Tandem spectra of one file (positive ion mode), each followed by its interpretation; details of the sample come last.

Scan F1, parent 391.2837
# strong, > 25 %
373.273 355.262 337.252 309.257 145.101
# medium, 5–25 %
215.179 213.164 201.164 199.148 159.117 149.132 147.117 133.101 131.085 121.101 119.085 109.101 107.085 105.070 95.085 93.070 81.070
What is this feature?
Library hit: 12-Ketolithocholic acid; C24H38O4; [M+H]+; CC(CCC(=O)O)C1CCC2C3CCC4CC(O)CCC4(C)C3CC(=O)C12C. Observed at 398 s.
Fragment ions: 81.070 C6H9+; 93.070 C7H9+; 95.085 C7H11+; 105.070 C8H9+; 107.085 C8H11+; 109.101 C8H13+; 119.085 C9H11+; 121.101 C9H13+; 131.085 C10H11+; 133.101 C10H13+; 145.101 C11H13+; 147.117 C11H15+; 149.132 C11H17+; 159.117 C12H15+; 199.148 C15H19+; 201.164 C15H21+; 213.164 C16H21+; 215.179 C16H23+; 309.257 C23H33+ (loss of CH6O4); 337.252 C24H33O+ (loss of 3 H2O); 355.262 C24H35O2+ (loss of 2 H2O); 373.273 C24H37O3+ (loss of H2O)

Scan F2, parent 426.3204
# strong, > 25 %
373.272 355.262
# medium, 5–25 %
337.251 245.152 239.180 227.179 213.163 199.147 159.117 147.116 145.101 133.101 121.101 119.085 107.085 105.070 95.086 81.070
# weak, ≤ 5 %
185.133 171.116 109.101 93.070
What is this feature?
Neutral formula C24H40O5 ([M+NH4]+); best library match cholic acid, SMILES CC(CCC(=O)O)C1CCC2C3C(O)CC4CC(O)CCC4(C)C3CC(O)C12C. Class: Lipids and lipid-like molecules / Steroids and steroid derivatives. Observed at 375 s.
Fragment ions: 81.070 C6H9+; 93.070 C7H9+; 95.086 C7H11+; 105.070 C8H9+; 107.085 C8H11+; 109.101 C8H13+; 119.085 C9H11+; 121.101 C9H13+; 133.101 C10H13+; 145.101 C11H13+; 147.116 C11H15+; 159.117 C12H15+; 171.116 C13H15+; 185.133 C14H17+; 199.147 C15H19+; 213.163 C16H21+; 227.179 C17H23+; 337.251 C24H33O+ (loss of H11NO4); 355.262 C24H35O2+ (loss of H9NO3); 373.272 C24H37O3+ (loss of 2 H2O + NH3)

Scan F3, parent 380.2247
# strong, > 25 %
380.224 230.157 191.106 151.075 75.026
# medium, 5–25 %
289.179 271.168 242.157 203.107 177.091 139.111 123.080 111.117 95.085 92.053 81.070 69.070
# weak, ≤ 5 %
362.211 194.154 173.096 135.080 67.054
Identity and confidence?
Ion formula C21H34NO3S+; adduct and structure open. Class: Benzopyrans. Observed at 394 s.
Fragment ions: 67.054 C5H7+; 69.070 C5H9+; 75.026 C3H7S+; 81.070 C6H9+; 92.053 C3H10NS+; 95.085 C7H11+; 111.117 C8H15+; 123.080 C8H11O+; 135.080 C9H11O+; 139.111 C9H15O+; 151.075 C9H11O2+; 173.096 C12H13O+; 177.091 C11H13O2+; 191.106 C12H15O2+; 194.154 C12H20NO+; 203.107 C13H15O2+; 230.157 C12H24NOS+; 242.157 C13H24NOS+; 271.168 C18H23O2+; 289.179 C18H25O3+ (loss of C3H9NS); 380.224 C21H34NO3S+ precursor

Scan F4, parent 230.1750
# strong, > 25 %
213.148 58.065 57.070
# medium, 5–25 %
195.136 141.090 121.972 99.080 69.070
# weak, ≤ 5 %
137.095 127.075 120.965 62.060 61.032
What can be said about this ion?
Ion formula C12H24NO3+; adduct and structure open. Observed at 380 s.
Fragment ions: 57.070 C4H9+; 69.070 C5H9+; 99.080 C6H11O+; 127.075 C7H11O2+; 141.090 C8H13O2+ (loss of C4H11NO); 213.148 C12H21O3+ (loss of NH3)

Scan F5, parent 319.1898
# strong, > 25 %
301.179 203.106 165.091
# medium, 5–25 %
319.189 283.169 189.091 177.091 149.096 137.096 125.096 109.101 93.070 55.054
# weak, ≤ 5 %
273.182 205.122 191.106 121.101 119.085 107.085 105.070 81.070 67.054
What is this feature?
Ion formula C19H27O4+; adduct and structure open. Observed at 372 s.
Fragment ions: 55.054 C4H7+; 93.070 C7H9+; 105.070 C8H9+; 107.085 C8H11+; 109.101 C8H13+; 119.085 C9H11+; 121.101 C9H13+; 125.096 C8H13O+; 137.096 C9H13O+; 149.096 C10H13O+; 165.091 C10H13O2+; 177.091 C11H13O2+; 189.091 C12H13O2+; 203.106 C13H15O2+; 283.169 C19H23O2+ (loss of 2 H2O); 301.179 C19H25O3+ (loss of H2O); 319.189 C19H27O4+ precursor

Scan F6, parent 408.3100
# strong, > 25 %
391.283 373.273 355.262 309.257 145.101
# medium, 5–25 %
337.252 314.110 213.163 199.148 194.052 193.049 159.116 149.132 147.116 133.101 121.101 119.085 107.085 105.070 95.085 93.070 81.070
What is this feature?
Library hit: 12-Ketolithocholic acid; C24H38O4; [M+NH4]+; CC(CCC(=O)O)C1CCC2C3CCC4CC(O)CCC4(C)C3CC(=O)C12C. Observed at 395 s.
Fragment ions: 81.070 C6H9+; 93.070 C7H9+; 95.085 C7H11+; 105.070 C8H9+; 107.085 C8H11+; 119.085 C9H11+; 121.101 C9H13+; 133.101 C10H13+; 145.101 C11H13+; 147.116 C11H15+; 149.132 C11H17+; 159.116 C12H15+; 199.148 C15H19+; 213.163 C16H21+; 309.257 C23H33+ (loss of CH9NO4); 337.252 C24H33O+ (loss of H9NO3); 355.262 C24H35O2+ (loss of 2 H2O + NH3); 373.273 C24H37O3+ (loss of H2O + NH3); 391.283 C24H39O4+ (loss of NH3)

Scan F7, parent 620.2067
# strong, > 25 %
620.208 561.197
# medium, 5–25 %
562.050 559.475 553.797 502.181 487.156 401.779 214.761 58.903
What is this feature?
No confident match or formula. Observed at 386 s.

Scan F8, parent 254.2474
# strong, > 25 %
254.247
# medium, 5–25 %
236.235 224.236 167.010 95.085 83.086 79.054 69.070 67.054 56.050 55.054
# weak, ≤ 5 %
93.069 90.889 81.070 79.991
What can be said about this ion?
Ion formula C16H32NO+; adduct and structure open. Observed at 377 s.
Fragment ions: 55.054 C4H7+; 56.050 C3H6N+; 67.054 C5H7+; 69.070 C5H9+; 79.054 C6H7+; 81.070 C6H9+; 83.086 C6H11+; 93.069 C7H9+; 95.085 C7H11+; 224.236 C15H30N+ (loss of CH2O); 254.247 C16H32NO+ precursor

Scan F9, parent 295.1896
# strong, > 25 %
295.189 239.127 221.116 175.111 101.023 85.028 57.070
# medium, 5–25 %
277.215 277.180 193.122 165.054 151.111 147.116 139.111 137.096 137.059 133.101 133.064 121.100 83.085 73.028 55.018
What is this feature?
Ion formula C17H27O4+; adduct and structure open. Observed at 405 s.
Fragment ions: 55.018 C3H3O+; 57.070 C4H9+; 73.028 C3H5O2+; 83.085 C6H11+; 85.028 C4H5O2+; 101.023 C4H5O3+; 121.100 C9H13+; 133.064 C9H9O+; 133.101 C10H13+; 137.059 C8H9O2+; 137.096 C9H13O+; 139.111 C9H15O+; 147.116 C11H15+; 151.111 C10H15O+; 165.054 C9H9O3+; 175.111 C12H15O+; 193.122 C12H17O2+; 221.116 C13H17O3+ (loss of C4H10O); 239.127 C13H19O4+ (loss of C4H8); 277.180 C17H25O3+ (loss of H2O); 295.189 C17H27O4+ precursor

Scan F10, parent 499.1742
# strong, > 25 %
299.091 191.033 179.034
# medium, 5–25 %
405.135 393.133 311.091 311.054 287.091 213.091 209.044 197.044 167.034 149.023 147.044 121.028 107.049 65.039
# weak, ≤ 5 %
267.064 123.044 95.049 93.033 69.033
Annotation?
Likely formula C30H26O7 ([M+H]+, ion C30H27O7+). Class: Diarylheptanoids. Observed at 400 s.
Fragment ions: 65.039 C5H5+; 93.033 C6H5O+; 95.049 C6H7O+; 107.049 C7H7O+; 121.028 C7H5O2+; 123.044 C7H7O2+; 147.044 C9H7O2+; 149.023 C8H5O3+; 167.034 C8H7O4+; 179.034 C9H7O4+; 191.033 C10H7O4+; 197.044 C9H9O5+; 209.044 C10H9O5+; 213.091 C14H13O2+; 267.064 C16H11O4+; 287.091 C16H15O5+; 299.091 C17H15O5+; 311.054 C17H11O6+; 311.091 C18H15O5+; 393.133 C23H21O6+; 405.135 C24H21O6+ (loss of C6H6O)
Candidates for C30H26O7 [M+H]+, with the chance of each: COc1c(Cc2ccccc2O)c(O)c2c(c1Cc1ccccc1O)OC(c1ccc(O)cc1)CC2=O (in silico): 4%; COc1c(Cc2ccccc2O)c(O)c(Cc2ccccc2O)c(O)c1C(=O)C=Cc1cccc(O)c1 (in silico): 3%; COc1c(Cc2ccccc2O)c(O)c(Cc2ccccc2O)c2c1C(=O)CC(c1ccc(O)cc1)O2 (in silico): 3%; none of these: 90%

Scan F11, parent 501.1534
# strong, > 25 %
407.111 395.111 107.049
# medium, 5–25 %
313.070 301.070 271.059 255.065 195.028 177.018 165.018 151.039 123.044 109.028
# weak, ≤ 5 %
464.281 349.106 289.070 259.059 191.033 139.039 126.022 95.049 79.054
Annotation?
Likely formula C29H24O8 ([M+H]+, ion C29H25O8+). Observed at 372 s.
Fragment ions: 79.054 C6H7+; 107.049 C7H7O+; 109.028 C6H5O2+; 123.044 C7H7O2+; 139.039 C7H7O3+; 151.039 C8H7O3+; 165.018 C8H5O4+; 177.018 C9H5O4+; 195.028 C9H7O5+; 255.065 C15H11O4+; 259.059 C14H11O5+; 271.059 C15H11O5+; 301.070 C16H13O6+; 313.070 C17H13O6+; 395.111 C22H19O7+; 407.111 C23H19O7+ (loss of C6H6O)
Candidates for C29H24O8 [M+H]+, with the chance of each: gericudranin D, O=C1c2c(O)c(Cc3ccc(O)cc3)c(O)c(Cc3ccc(O)cc3)c2OC(c2ccc(O)cc2)C1O: 13%; none of these: 87%

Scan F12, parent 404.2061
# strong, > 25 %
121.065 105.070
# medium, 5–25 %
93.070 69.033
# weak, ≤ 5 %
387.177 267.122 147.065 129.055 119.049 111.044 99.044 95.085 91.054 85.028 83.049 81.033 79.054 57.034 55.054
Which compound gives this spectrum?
Likely formula C22H26O6 ([M+NH4]+, ion C22H30NO6+). Observed at 379 s.
Fragment ions: 69.033 C4H5O+; 85.028 C4H5O2+; 93.070 C7H9+; 105.070 C8H9+; 121.065 C8H9O+; 129.055 C6H9O3+; 147.065 C6H11O4+; 267.122 C14H19O5+
Candidates for C22H26O6 [M+NH4]+, with the chance of each: Cc1ccc(C2OC3COC(c4ccc(C)cc4)OC3C(C(O)CO)O2)cc1: 47%; Cc1ccc(C2OCC(C(O)C(O)C3COC(c4ccc(C)cc4)O3)O2)cc1: 9%; Cc1ccccc1C1OC2COC(c3ccccc3C)OC2C(C(O)CO)O1: 4%; Cc1ccc(C2OCC(C3OC(c4ccc(C)cc4)OC3C(O)CO)O2)cc1: 3%; none of these: 37%

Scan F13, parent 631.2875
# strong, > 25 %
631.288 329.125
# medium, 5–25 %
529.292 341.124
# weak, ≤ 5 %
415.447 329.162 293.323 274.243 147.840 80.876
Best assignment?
No annotation. Observed at 375 s.

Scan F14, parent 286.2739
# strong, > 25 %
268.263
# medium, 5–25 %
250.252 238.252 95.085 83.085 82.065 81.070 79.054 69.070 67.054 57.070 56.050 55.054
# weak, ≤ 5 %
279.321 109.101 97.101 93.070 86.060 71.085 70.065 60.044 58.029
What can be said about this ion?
Likely formula C17H35NO2 ([M+H]+, ion C17H36NO2+). Class: Organooxygen compounds. Observed at 389 s.
Fragment ions: 55.054 C4H7+; 56.050 C3H6N+; 57.070 C4H9+; 67.054 C5H7+; 69.070 C5H9+; 79.054 C6H7+; 81.070 C6H9+; 82.065 C5H8N+; 83.085 C6H11+; 95.085 C7H11+; 238.252 C16H32N+ (loss of CH4O2); 250.252 C17H32N+ (loss of 2 H2O); 268.263 C17H34NO+ (loss of H2O)

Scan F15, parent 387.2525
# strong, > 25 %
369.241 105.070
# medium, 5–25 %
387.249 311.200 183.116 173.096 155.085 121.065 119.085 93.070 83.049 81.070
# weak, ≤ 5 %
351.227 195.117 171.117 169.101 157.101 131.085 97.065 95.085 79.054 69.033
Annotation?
Ion formula C24H35O4+; adduct and structure open. Class: Steroids and steroid derivatives. Observed at 378 s.
Fragment ions: 69.033 C4H5O+; 79.054 C6H7+; 81.070 C6H9+; 83.049 C5H7O+; 93.070 C7H9+; 105.070 C8H9+; 119.085 C9H11+; 121.065 C8H9O+; 155.085 C12H11+; 173.096 C12H13O+; 183.116 C14H15+; 311.200 C21H27O2+ (loss of C3H8O2); 369.241 C24H33O3+ (loss of H2O); 387.249 C24H35O4+ precursor

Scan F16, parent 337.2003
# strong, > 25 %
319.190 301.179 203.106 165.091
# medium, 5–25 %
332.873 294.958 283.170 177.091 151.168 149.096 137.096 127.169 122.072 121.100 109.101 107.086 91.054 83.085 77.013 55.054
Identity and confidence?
Ion formula C19H29O5+; adduct and structure open. Observed at 372 s.
Fragment ions: 55.054 C4H7+; 83.085 C6H11+; 91.054 C7H7+; 107.086 C8H11+; 109.101 C8H13+; 121.100 C9H13+; 137.096 C9H13O+; 149.096 C10H13O+; 165.091 C10H13O2+; 177.091 C11H13O2+; 203.106 C13H15O2+; 283.170 C19H23O2+ (loss of 3 H2O); 301.179 C19H25O3+ (loss of 2 H2O); 319.190 C19H27O4+ (loss of H2O)

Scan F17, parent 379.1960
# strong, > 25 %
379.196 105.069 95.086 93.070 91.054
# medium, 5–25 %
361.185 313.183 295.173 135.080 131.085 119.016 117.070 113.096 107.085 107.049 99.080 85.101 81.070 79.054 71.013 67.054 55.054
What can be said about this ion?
Best formula C17H30O9 as [M+H]+; not identified further. Observed at 388 s.
Fragment ions: 55.054 C4H7+; 67.054 C5H7+; 71.013 C3H3O2+; 79.054 C6H7+; 81.070 C6H9+; 85.101 C6H13+; 91.054 C7H7+; 93.070 C7H9+; 95.086 C7H11+; 99.080 C6H11O+; 105.069 C8H9+; 107.049 C7H7O+; 107.085 C8H11+; 113.096 C7H13O+; 117.070 C9H9+; 131.085 C10H11+; 135.080 C9H11O+; 361.185 C17H29O8+ (loss of H2O); 379.196 C17H31O9+ precursor

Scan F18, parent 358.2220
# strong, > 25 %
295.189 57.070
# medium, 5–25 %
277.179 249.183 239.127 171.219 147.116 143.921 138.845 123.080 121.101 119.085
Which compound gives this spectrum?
Best ion formula, uncertain: C18H32NO6+. Observed at 381 s.
Fragment ions: 57.070 C4H9+; 119.085 C9H11+; 121.101 C9H13+; 123.080 C8H11O+; 147.116 C11H15+; 239.127 C13H19O4+; 249.183 C16H25O2+; 277.179 C17H25O3+ (loss of CH7NO3); 295.189 C17H27O4+ (loss of CH5NO2)

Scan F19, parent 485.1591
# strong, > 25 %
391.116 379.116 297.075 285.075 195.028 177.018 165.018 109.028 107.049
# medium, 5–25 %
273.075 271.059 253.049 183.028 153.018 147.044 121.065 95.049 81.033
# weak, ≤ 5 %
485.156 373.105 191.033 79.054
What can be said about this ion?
Likely formula C29H24O7 ([M+H]+, ion C29H25O7+). Observed at 402 s.
Fragment ions: 81.033 C5H5O+; 95.049 C6H7O+; 107.049 C7H7O+; 109.028 C6H5O2+; 121.065 C8H9O+; 147.044 C9H7O2+; 153.018 C7H5O4+; 165.018 C8H5O4+; 177.018 C9H5O4+; 183.028 C8H7O5+; 195.028 C9H7O5+; 253.049 C15H9O4+; 271.059 C15H11O5+; 273.075 C15H13O5+; 285.075 C16H13O5+; 297.075 C17H13O5+; 379.116 C22H19O6+; 391.116 C23H19O6+ (loss of C6H6O); 485.156 C29H25O7+ precursor

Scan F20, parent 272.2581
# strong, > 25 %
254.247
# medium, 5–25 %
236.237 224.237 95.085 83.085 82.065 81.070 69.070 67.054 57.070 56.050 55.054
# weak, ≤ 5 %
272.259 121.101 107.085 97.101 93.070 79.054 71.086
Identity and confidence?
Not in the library, but it fragments like 1-(hydroxyamino)pentadecan-2-ol (CCCCCCCCCCCCCC(O)CNO) offset by +12.0000 = +C. That gives C16H33NO2 ([M+H]+). The formula is firmer than the structure. Observed at 375 s.
Fragment ions: 55.054 C4H7+; 56.050 C3H6N+; 57.070 C4H9+; 67.054 C5H7+; 69.070 C5H9+; 71.086 C5H11+; 79.054 C6H7+; 81.070 C6H9+; 82.065 C5H8N+; 83.085 C6H11+; 93.070 C7H9+; 95.085 C7H11+; 97.101 C7H13+; 107.085 C8H11+; 121.101 C9H13+; 224.237 C15H30N+ (loss of CH4O2); 236.237 C16H30N+ (loss of 2 H2O); 254.247 C16H32NO+ (loss of H2O); 272.259 C16H34NO2+ precursor

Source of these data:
Source: Mus musculus
Acquired on: Q Exactive
Title: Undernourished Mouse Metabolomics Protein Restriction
